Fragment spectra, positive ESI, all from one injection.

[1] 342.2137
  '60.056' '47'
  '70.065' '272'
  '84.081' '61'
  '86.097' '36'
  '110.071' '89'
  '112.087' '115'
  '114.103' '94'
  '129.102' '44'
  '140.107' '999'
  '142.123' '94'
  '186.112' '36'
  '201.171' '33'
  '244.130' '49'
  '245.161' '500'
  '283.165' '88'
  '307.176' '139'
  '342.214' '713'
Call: Likely formula C15H27N5O4 ([M+H]+, ion C15H28N5O4+). Class: Carboxylic acids and derivatives. Confidence 0.97. RT 0.4 min.

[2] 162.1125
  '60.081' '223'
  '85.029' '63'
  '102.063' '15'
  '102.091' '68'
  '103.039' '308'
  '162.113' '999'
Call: Main product ions: 103.039 C4H7O3+, 102.091 C5H12NO+, 85.029 C4H5O2+, 60.081 C3H10N+. Composition C7H16NO3+; not identified further. Confidence 1.00. RT 0.3 min.

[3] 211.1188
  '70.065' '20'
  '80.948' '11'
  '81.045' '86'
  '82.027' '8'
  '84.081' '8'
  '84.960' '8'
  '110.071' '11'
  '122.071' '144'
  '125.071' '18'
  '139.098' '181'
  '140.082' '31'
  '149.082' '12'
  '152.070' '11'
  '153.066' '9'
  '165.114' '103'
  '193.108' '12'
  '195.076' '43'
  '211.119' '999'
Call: Assigned ions: 139.098 C6H11N4+, 122.071 C6H8N3+. Likely formula C9H14N4O2 ([M+H]+, ion C9H15N4O2+). Confidence 0.79. RT 0.4 min.
Possible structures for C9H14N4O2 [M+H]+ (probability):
Cc1ncc(CNC(=O)C(C)O)c(N)n1 (in silico): 13%
other: 87%

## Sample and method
Species: Pseudomonas psychrophila
MS platform: Q Exactive
Preparation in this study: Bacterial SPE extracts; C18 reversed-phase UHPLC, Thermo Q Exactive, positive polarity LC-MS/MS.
This injection: method: C18 RP, positive, Q Exactive
Title: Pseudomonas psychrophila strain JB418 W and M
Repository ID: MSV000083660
